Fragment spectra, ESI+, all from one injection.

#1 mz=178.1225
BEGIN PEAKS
91.054[17] = C7H7+
92.993[2]
119.049[56] = C8H7O+
153.049[2]
178.123[100] = C11H16NO+ (precursor)
END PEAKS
Ion formula C11H16NO+; adduct and structure open. Retention time: 4.4 min.

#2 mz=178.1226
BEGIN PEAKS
91.054[19] = C7H7+
111.969[1]
119.049[52] = C8H7O+
123.020[1]
178.123[100] = C11H16NO+ (precursor)
END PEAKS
Ion formula C11H16NO+; adduct and structure open. Retention time: 4.5 min.

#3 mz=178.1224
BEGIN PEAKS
91.054[23] = C7H7+
111.968[3]
119.049[60] = C8H7O+
120.917[1]
131.974[2]
139.173[1]
148.013[1]
172.190[1]
178.122[100] = C11H16NO+ (precursor)
END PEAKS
Ion formula C11H16NO+; adduct and structure open. Retention time: 4.6 min.
Candidates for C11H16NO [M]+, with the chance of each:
  47% trimethyl(phenacyl)azanium, C[N+](C)(C)CC(=O)c1ccccc1
  53% not listed

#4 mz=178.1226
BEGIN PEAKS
78.917[1]
91.054[20] = C7H7+
119.049[59] = C8H7O+
178.122[100] = C11H16NO+ (precursor)
END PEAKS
Ion formula C11H16NO+; adduct and structure open. Retention time: 4.7 min.

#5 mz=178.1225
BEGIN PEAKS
91.054[19] = C7H7+
111.968[3]
119.049[55] = C8H7O+
148.943[2]
178.122[100] = C11H16NO+ (precursor)
END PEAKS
Ion formula C11H16NO+; adduct and structure open. Retention time: 4.7 min.

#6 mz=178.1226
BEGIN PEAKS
91.054[16] = C7H7+
119.049[54] = C8H7O+
135.826[2]
178.122[100] = C11H16NO+ (precursor)
END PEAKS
Ion formula C11H16NO+; adduct and structure open. Retention time: 4.8 min.

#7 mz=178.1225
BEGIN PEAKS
88.021[1]
91.054[20] = C7H7+
111.968[2]
119.049[49] = C8H7O+
128.025[2]
178.123[100] = C11H16NO+ (precursor)
END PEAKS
Ion formula C11H16NO+; adduct and structure open. Retention time: 4.9 min.
Candidates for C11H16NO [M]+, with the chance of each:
  15% trimethyl(phenacyl)azanium, C[N+](C)(C)CC(=O)c1ccccc1
  5% (2-formylphenyl)methyl-trimethylazanium, C[N+](C)(C)Cc1ccccc1C=O
  80% not listed

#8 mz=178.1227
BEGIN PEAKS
91.054[20] = C7H7+
111.968[2]
119.049[63] = C8H7O+
178.123[100] = C11H16NO+ (precursor)
END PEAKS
Ion formula C11H16NO+; adduct and structure open. Retention time: 5.0 min.

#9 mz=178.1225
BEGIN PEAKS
91.054[18] = C7H7+
111.968[2]
119.049[50] = C8H7O+
178.122[100] = C11H16NO+ (precursor)
END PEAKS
Ion formula C11H16NO+; adduct and structure open. Retention time: 5.2 min.

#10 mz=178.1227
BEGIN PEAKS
91.054[19] = C7H7+
111.968[2]
119.049[50] = C8H7O+
127.112[1]
178.122[100] = C11H16NO+ (precursor)
END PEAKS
Ion formula C11H16NO+; adduct and structure open. Retention time: 5.2 min.

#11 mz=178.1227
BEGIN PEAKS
91.054[17] = C7H7+
111.968[3]
119.049[51] = C8H7O+
129.980[2]
178.123[100] = C11H16NO+ (precursor)
END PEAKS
Ion formula C11H16NO+; adduct and structure open. Retention time: 5.4 min.

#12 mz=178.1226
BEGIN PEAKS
91.054[19] = C7H7+
119.049[61] = C8H7O+
129.979[2]
178.122[100] = C11H16NO+ (precursor)
END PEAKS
Ion formula C11H16NO+; adduct and structure open. Retention time: 5.4 min.

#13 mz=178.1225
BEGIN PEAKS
91.054[17] = C7H7+
111.968[2]
119.049[54] = C8H7O+
178.123[100] = C11H16NO+ (precursor)
END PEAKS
Ion formula C11H16NO+; adduct and structure open. Retention time: 5.6 min.

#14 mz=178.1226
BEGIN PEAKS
91.054[20] = C7H7+
111.968[2]
119.049[65] = C8H7O+
178.123[100] = C11H16NO+ (precursor)
END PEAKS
Ion formula C11H16NO+; adduct and structure open. Retention time: 5.7 min.

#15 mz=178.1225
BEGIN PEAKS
91.054[22] = C7H7+
111.968[2]
119.049[53] = C8H7O+
178.122[100] = C11H16NO+ (precursor)
END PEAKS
Ion formula C11H16NO+; adduct and structure open. Retention time: 5.8 min.

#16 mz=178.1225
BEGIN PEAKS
91.054[18] = C7H7+
111.968[2]
119.049[53] = C8H7O+
178.122[100] = C11H16NO+ (precursor)
END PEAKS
Ion formula C11H16NO+; adduct and structure open. Retention time: 5.8 min.

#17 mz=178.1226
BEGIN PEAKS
91.054[19] = C7H7+
111.968[2]
119.049[51] = C8H7O+
129.979[1]
178.123[100] = C11H16NO+ (precursor)
END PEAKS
Ion formula C11H16NO+; adduct and structure open. Retention time: 6.0 min.

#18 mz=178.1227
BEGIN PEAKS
91.054[17] = C7H7+
111.968[2]
117.893[1]
119.049[55] = C8H7O+
178.123[100] = C11H16NO+ (precursor)
END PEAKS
Ion formula C11H16NO+; adduct and structure open. Retention time: 6.2 min.

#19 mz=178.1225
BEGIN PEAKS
78.067[1]
81.981[2]
91.054[20] = C7H7+
119.049[65] = C8H7O+
159.116[2]
178.123[100] = C11H16NO+ (precursor)
END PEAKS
Ion formula C11H16NO+; adduct and structure open. Retention time: 6.3 min.

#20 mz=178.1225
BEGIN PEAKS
91.054[19] = C7H7+
111.968[2]
119.049[60] = C8H7O+
129.979[2]
178.123[100] = C11H16NO+ (precursor)
END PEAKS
Ion formula C11H16NO+; adduct and structure open. Retention time: 6.4 min.

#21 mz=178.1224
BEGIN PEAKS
88.065[1]
91.054[17] = C7H7+
111.969[3]
119.049[58] = C8H7O+
129.979[2]
178.123[100] = C11H16NO+ (precursor)
END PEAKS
Ion formula C11H16NO+; adduct and structure open. Retention time: 6.5 min.

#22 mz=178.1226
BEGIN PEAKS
91.054[16] = C7H7+
114.856[2]
119.049[51] = C8H7O+
121.129[2]
162.169[2]
178.123[100] = C11H16NO+ (precursor)
END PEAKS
Ion formula C11H16NO+; adduct and structure open. Retention time: 6.8 min.

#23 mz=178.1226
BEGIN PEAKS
91.054[21] = C7H7+
98.998[2]
118.838[2]
119.049[53] = C8H7O+
178.123[100] = C11H16NO+ (precursor)
END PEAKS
Ion formula C11H16NO+; adduct and structure open. Retention time: 7.2 min.

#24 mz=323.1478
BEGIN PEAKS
152.941[5]
177.089[7] = C9H14NaO2+
177.934[5]
209.078[7] = C9H14NaO4+
235.130[13] = C12H20NaO3+
265.105[33] = C12H18NaO5+
277.140[7] = C14H22NaO4+
280.236[5]
310.996[6]
323.147[100] = C15H24NaO6+ (precursor)
END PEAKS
Ion C15H24NaO6+, likely [M+Na]+ of C15H24O6; structure open. Retention time: 7.3 min.

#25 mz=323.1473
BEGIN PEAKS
123.041[7] = C5H8NaO2+
179.069[6] = C8H12NaO3+
209.077[8] = C9H14NaO4+
235.131[23] = C12H20NaO3+
265.104[42] = C12H18NaO5+
312.267[6]
323.147[100] = C15H24NaO6+ (precursor)
END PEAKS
Ion C15H24NaO6+, likely [M+Na]+ of C15H24O6; structure open. Retention time: 7.4 min.

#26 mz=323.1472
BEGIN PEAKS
76.038[4]
108.865[4]
177.088[12] = C9H14NaO2+
233.289[6]
235.130[22] = C12H20NaO3+
265.105[54] = C12H18NaO5+
323.147[100] = C15H24NaO6+ (precursor)
END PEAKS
Ion C15H24NaO6+, likely [M+Na]+ of C15H24O6; structure open. Retention time: 7.5 min.

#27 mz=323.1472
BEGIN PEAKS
108.071[4]
123.042[8] = C5H8NaO2+
171.040[4]
177.088[9] = C9H14NaO2+
209.078[9] = C9H14NaO4+
235.131[20] = C12H20NaO3+
265.105[41] = C12H18NaO5+
323.147[100] = C15H24NaO6+ (precursor)
END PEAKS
Ion C15H24NaO6+, likely [M+Na]+ of C15H24O6; structure open. Retention time: 7.6 min.

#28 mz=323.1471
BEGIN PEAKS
154.987[3]
177.088[7] = C9H14NaO2+
209.079[7] = C9H14NaO4+
219.099[4] = C11H16NaO3+
235.130[19] = C12H20NaO3+
265.105[38]
309.716[3]
323.147[100] = C15H24NaO6+ (precursor)
END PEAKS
Ion C15H24NaO6+, likely [M+Na]+ of C15H24O6; structure open. Retention time: 7.8 min.

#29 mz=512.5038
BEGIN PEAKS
87.086[2]
88.076[15] = C4H10NO+
102.091[10] = C5H12NO+
217.852[3]
228.232[5] = C14H30NO+
256.263[100] = C16H34NO+
274.275[8] = C16H36NO2+
283.264[99] = C18H35O2+
311.295[9] = C20H39O2+
512.504[87] = C32H66NO3+ (precursor)
END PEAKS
Ion formula C32H66NO3+; adduct and structure open. Retention time: 7.9 min.

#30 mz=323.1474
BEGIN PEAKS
123.042[7] = C5H8NaO2+
143.055[4]
177.087[8]
209.078[5] = C9H14NaO4+
235.131[19] = C12H20NaO3+
265.105[48] = C12H18NaO5+
265.132[6]
276.229[5]
292.829[5]
323.147[100] = C15H24NaO6+ (precursor)
END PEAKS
Ion C15H24NaO6+, likely [M+Na]+ of C15H24O6; structure open. Retention time: 7.9 min.

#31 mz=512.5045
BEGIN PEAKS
88.076[13] = C4H10NO+
102.091[11] = C5H12NO+
228.232[7] = C14H30NO+
256.263[88] = C16H34NO+
274.275[6] = C16H36NO2+
283.263[85] = C18H35O2+
302.696[3]
311.293[7] = C20H39O2+
403.783[3]
512.504[100] = C32H66NO3+ (precursor)
END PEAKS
Ion formula C32H66NO3+; adduct and structure open. Retention time: 8.0 min.

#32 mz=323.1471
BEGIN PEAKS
123.041[7] = C5H8NaO2+
177.089[10] = C9H14NaO2+
188.080[4] = C10H13NaO2+•
190.878[3]
209.079[4] = C9H14NaO4+
225.948[4]
235.130[18] = C12H20NaO3+
265.105[37] = C12H18NaO5+
266.165[4]
323.147[100] = C15H24NaO6+ (precursor)
END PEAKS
Ion C15H24NaO6+, likely [M+Na]+ of C15H24O6; structure open. Retention time: 8.0 min.

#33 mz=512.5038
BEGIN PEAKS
88.076[20] = C4H10NO+
102.091[11] = C5H12NO+
228.233[7] = C14H30NO+
241.809[4]
256.263[99] = C16H34NO+
274.274[6] = C16H36NO2+
283.263[100] = C18H35O2+
288.893[5]
311.294[8] = C20H39O2+
512.503[75] = C32H66NO3+ (precursor)
END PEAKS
Ion formula C32H66NO3+; adduct and structure open. Retention time: 8.0 min.

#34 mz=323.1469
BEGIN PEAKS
99.004[4]
102.876[3]
103.867[3]
123.042[5] = C5H8NaO2+
139.865[3]
177.088[6] = C9H14NaO2+
223.093[4] = C10H16NaO4+
235.130[15] = C12H20NaO3+
265.105[45] = C12H18NaO5+
323.147[100] = C15H24NaO6+ (precursor)
END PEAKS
Ion C15H24NaO6+, likely [M+Na]+ of C15H24O6; structure open. Retention time: 8.0 min.

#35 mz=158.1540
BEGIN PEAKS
84.060[2]
102.091[29] = C5H12NO+
127.077[1]
158.154[100] = C9H20NO+ (precursor)
END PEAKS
Ion C9H20NO+, likely [M+H]+ of C9H19NO; structure open. Retention time: 8.1 min.

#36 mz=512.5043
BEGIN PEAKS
88.076[13] = C4H10NO+
102.091[11] = C5H12NO+
164.974[4]
228.232[9] = C14H30NO+
255.233[4] = C16H31O2+
256.264[88] = C16H34NO+
274.275[8] = C16H36NO2+
283.263[94] = C18H35O2+
311.294[8] = C20H39O2+
512.504[100] = C32H66NO3+ (precursor)
END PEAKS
Ion formula C32H66NO3+; adduct and structure open. Retention time: 8.1 min.

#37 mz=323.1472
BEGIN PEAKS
123.041[7] = C5H8NaO2+
177.089[9] = C9H14NaO2+
191.067[4] = C9H12NaO3+
209.079[4] = C9H14NaO4+
213.884[2]
219.100[6] = C11H16NaO3+
235.130[20] = C12H20NaO3+
265.104[41] = C12H18NaO5+
277.143[3] = C14H22NaO4+
323.147[100] = C15H24NaO6+ (precursor)
END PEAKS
Ion C15H24NaO6+, likely [M+Na]+ of C15H24O6; structure open. Retention time: 8.1 min.

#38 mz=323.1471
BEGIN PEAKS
123.042[6] = C5H8NaO2+
177.088[14] = C9H14NaO2+
209.079[3] = C9H14NaO4+
219.098[5] = C11H16NaO3+
235.130[18] = C12H20NaO3+
263.124[4] = C13H20NaO4+
265.104[51] = C12H18NaO5+
277.141[4] = C14H22NaO4+
323.147[100] = C15H24NaO6+ (precursor)
END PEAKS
Ion C15H24NaO6+, likely [M+Na]+ of C15H24O6; structure open. Retention time: 8.2 min.

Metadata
Organism listed for the study: Homo sapiens
Instrument: Q Exactive
Material: surface swab
Extract: ethanol
Setting: house
Project: Homechem LCMS data
Repository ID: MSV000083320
